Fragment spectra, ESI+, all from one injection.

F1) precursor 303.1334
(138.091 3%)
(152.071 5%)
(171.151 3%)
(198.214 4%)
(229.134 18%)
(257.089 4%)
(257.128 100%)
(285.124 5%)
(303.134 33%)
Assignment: C16H19N2O4+; most likely C16H18N2O4 as [M+H]+. No structure assigned. Elutes at 231 s.
Possible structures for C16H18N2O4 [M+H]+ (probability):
C=CC1=C(C)C(=CC2=C(C)C(CCC(=O)O)C(=O)N2)NC1=O: 0.10
CCC1=C(C)C(=O)NC1=CC1=NC(=O)C(CCC(=O)O)=C1C (in silico): 0.07
something else: 0.83
Peak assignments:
152.071 C8H10NO2+
229.134 C14H17N2O+ (C2H2O3 lost)
257.128 C15H17N2O2+ (CH2O2 lost)
303.134 C16H19N2O4+ precursor

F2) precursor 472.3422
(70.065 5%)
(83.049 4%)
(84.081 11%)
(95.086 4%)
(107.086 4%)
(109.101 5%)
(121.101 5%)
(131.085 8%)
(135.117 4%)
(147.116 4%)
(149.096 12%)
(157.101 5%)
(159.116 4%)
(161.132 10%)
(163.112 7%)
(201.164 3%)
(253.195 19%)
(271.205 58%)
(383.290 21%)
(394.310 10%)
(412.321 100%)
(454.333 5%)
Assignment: The ion is C29H46NO4+. Elutes at 305 s.
Peak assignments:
70.065 C4H8N+
84.081 C5H10N+
109.101 C8H13+
131.085 C10H11+
135.117 C10H15+
149.096 C10H13O+
157.101 C12H13+
161.132 C12H17+
163.112 C11H15O+
253.195 C19H25+
271.205 C19H27O+
394.310 C27H40NO+ (C2H6O3 lost)
412.321 C27H42NO2+ (C2H4O2 lost)

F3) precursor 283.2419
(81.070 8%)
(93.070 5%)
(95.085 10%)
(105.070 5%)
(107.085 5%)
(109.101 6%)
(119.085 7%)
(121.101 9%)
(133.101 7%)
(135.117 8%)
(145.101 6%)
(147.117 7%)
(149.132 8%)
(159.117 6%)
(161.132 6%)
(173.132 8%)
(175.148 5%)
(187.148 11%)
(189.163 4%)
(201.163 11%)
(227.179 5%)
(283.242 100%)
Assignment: The ion is C21H31+. Elutes at 306 s.
Peak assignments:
81.070 C6H9+
93.070 C7H9+
95.085 C7H11+
105.070 C8H9+
107.085 C8H11+
109.101 C8H13+
119.085 C9H11+
133.101 C10H13+
135.117 C10H15+
145.101 C11H13+
147.117 C11H15+
149.132 C11H17+
159.117 C12H15+
161.132 C12H17+
173.132 C13H17+
175.148 C13H19+
187.148 C14H19+ (C7H12 lost)
189.163 C14H21+ (C7H10 lost)
201.163 C15H21+ (C6H10 lost)
227.179 C17H23+ (C4H8 lost)
283.242 C21H31+ precursor

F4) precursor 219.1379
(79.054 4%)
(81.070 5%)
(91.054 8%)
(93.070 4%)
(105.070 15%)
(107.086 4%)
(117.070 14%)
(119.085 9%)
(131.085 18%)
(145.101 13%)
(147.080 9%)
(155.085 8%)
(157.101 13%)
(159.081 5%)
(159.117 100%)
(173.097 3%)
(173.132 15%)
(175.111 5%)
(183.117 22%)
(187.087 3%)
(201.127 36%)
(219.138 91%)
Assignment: The ion is C14H19O2+. Elutes at 339 s.
Peak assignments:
81.070 C6H9+
91.054 C7H7+
105.070 C8H9+
117.070 C9H9+
119.085 C9H11+
131.085 C10H11+ (C4H8O2 lost)
145.101 C11H13+ (C3H6O2 lost)
147.080 C10H11O+ (C4H8O lost)
155.085 C12H11+ (C2H8O2 lost)
157.101 C12H13+ (C2H6O2 lost)
159.081 C11H11O+ (C3H8O lost)
159.117 C12H15+ (C2H4O2 lost)
173.132 C13H17+ (CH2O2 lost)
175.111 C12H15O+ (C2H4O lost)
183.117 C14H15+ (2 H2O lost)
201.127 C14H17O+ (H2O lost)
219.138 C14H19O2+ precursor

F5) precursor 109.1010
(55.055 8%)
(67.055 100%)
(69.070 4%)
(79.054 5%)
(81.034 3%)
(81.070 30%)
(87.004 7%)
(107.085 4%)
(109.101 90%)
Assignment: The ion is C8H13+. Elutes at 350 s.
Peak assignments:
55.055 C4H7+ (C4H6 lost)
67.055 C5H7+ (C3H6 lost)
69.070 C5H9+ (C3H4 lost)
79.054 C6H7+ (C2H6 lost)
81.070 C6H9+ (C2H4 lost)
109.101 C8H13+ precursor

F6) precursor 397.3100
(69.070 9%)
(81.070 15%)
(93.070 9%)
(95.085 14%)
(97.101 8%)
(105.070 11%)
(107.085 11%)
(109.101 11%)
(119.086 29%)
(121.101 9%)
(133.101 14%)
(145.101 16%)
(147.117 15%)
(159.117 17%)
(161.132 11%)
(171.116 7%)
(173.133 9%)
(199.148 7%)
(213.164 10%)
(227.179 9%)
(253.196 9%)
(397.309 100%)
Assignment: The ion is C27H41O2+. Likely class: Steroids and steroid derivatives. Elutes at 351 s.
Peak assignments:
69.070 C5H9+
81.070 C6H9+
93.070 C7H9+
95.085 C7H11+
97.101 C7H13+
105.070 C8H9+
107.085 C8H11+
109.101 C8H13+
119.086 C9H11+
133.101 C10H13+
145.101 C11H13+
147.117 C11H15+
159.117 C12H15+
161.132 C12H17+
171.116 C13H15+
173.133 C13H17+
199.148 C15H19+
213.164 C16H21+
227.179 C17H23+
253.196 C19H25+
397.309 C27H41O2+ precursor

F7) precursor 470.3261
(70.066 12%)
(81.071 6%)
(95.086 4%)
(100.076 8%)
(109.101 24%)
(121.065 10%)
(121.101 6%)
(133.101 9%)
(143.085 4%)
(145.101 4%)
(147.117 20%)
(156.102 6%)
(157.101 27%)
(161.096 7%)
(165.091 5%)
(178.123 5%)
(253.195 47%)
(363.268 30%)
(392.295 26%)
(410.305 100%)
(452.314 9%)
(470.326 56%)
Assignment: The ion is C29H44NO4+. Elutes at 358 s.
Peak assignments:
100.076 C5H10NO+
109.101 C8H13+
121.065 C8H9O+
133.101 C10H13+
145.101 C11H13+
147.117 C11H15+
156.102 C8H14NO2+
157.101 C12H13+
161.096 C11H13O+
165.091 C10H13O2+
178.123 C11H16NO+
253.195 C19H25+
363.268 C26H35O+
392.295 C27H38NO+ (C2H6O3 lost)
410.305 C27H40NO2+ (C2H4O2 lost)
452.314 C29H42NO3+ (H2O lost)
470.326 C29H44NO4+ precursor

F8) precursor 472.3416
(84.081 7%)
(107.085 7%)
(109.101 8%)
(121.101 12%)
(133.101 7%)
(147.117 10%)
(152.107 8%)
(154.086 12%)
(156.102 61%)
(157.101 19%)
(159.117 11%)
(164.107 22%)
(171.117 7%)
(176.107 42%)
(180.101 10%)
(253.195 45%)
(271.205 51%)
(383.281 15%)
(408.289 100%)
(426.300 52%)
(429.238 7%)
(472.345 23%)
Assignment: The ion is C29H46NO4+. Likely class: Steroids and steroid derivatives. Elutes at 384 s.
Peak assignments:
84.081 C5H10N+
107.085 C8H11+
109.101 C8H13+
133.101 C10H13+
147.117 C11H15+
152.107 C9H14NO+
154.086 C8H12NO2+
156.102 C8H14NO2+
157.101 C12H13+
159.117 C12H15+
164.107 C10H14NO+
171.117 C13H15+
176.107 C11H14NO+
180.101 C10H14NO2+
253.195 C19H25+
271.205 C19H27O+
383.281 C25H37NO2+•
408.289 C27H38NO2+ (C2H8O2 lost)
426.300 C27H40NO3+ (C2H6O lost)
472.345 C29H46NO4+ precursor

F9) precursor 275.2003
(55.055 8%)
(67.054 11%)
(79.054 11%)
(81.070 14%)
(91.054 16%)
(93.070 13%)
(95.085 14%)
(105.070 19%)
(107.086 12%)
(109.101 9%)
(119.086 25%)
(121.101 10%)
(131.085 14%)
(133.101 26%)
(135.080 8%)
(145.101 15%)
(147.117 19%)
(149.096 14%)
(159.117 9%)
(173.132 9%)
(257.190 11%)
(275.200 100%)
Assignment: The ion is C18H27O2+. Likely class: Fatty Acyls. Elutes at 386 s.
Peak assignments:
55.055 C4H7+
67.054 C5H7+
79.054 C6H7+
81.070 C6H9+
91.054 C7H7+
93.070 C7H9+
95.085 C7H11+
105.070 C8H9+
107.086 C8H11+
109.101 C8H13+
119.086 C9H11+
131.085 C10H11+
133.101 C10H13+
135.080 C9H11O+
145.101 C11H13+
147.117 C11H15+
149.096 C10H13O+
159.117 C12H15+
173.132 C13H17+
257.190 C18H25O+ (H2O lost)
275.200 C18H27O2+ precursor

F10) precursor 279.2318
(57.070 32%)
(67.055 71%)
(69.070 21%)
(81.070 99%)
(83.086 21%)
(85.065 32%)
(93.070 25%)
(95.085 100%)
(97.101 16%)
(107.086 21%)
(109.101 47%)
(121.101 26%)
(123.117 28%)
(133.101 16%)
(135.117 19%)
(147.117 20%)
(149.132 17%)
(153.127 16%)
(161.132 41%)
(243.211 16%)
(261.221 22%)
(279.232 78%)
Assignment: The ion is C18H31O2+. Likely class: Fatty Acyls. Possibly formed in the source. Elutes at 400 s.
Peak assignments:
57.070 C4H9+
67.055 C5H7+
69.070 C5H9+
81.070 C6H9+
83.086 C6H11+
85.065 C5H9O+
93.070 C7H9+
95.085 C7H11+
97.101 C7H13+
107.086 C8H11+
109.101 C8H13+
123.117 C9H15+
133.101 C10H13+
135.117 C10H15+
147.117 C11H15+
149.132 C11H17+
153.127 C10H17O+
161.132 C12H17+
243.211 C18H27+ (2 H2O lost)
261.221 C18H29O+ (H2O lost)
279.232 C18H31O2+ precursor

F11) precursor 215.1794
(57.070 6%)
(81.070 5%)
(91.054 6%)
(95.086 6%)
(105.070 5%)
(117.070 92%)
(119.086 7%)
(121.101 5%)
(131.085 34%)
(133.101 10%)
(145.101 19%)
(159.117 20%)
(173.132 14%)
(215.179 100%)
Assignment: The ion is C16H23+. Elutes at 400 s.
Peak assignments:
57.070 C4H9+
81.070 C6H9+
91.054 C7H7+
95.086 C7H11+
105.070 C8H9+
117.070 C9H9+ (C7H14 lost)
119.086 C9H11+ (C7H12 lost)
131.085 C10H11+ (C6H12 lost)
133.101 C10H13+ (C6H10 lost)
145.101 C11H13+ (C5H10 lost)
159.117 C12H15+ (C4H8 lost)
173.132 C13H17+ (C3H6 lost)
215.179 C16H23+ precursor

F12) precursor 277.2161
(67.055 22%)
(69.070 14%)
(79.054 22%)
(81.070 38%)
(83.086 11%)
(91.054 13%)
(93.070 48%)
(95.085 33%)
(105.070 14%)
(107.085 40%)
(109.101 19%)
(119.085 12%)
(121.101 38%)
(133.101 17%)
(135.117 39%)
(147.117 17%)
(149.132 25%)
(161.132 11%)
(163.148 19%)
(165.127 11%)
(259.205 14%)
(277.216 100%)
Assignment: The ion is C18H29O2+. Elutes at 409 s.
Peak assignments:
67.055 C5H7+
69.070 C5H9+
79.054 C6H7+
81.070 C6H9+
83.086 C6H11+
91.054 C7H7+
93.070 C7H9+
95.085 C7H11+
105.070 C8H9+
107.085 C8H11+
109.101 C8H13+
119.085 C9H11+
133.101 C10H13+
135.117 C10H15+
147.117 C11H15+
149.132 C11H17+
161.132 C12H17+
163.148 C12H19+
165.127 C11H17O+
259.205 C18H27O+ (H2O lost)
277.216 C18H29O2+ precursor

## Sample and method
Source given for the study: environmental samples
MS platform: Q Exactive
Study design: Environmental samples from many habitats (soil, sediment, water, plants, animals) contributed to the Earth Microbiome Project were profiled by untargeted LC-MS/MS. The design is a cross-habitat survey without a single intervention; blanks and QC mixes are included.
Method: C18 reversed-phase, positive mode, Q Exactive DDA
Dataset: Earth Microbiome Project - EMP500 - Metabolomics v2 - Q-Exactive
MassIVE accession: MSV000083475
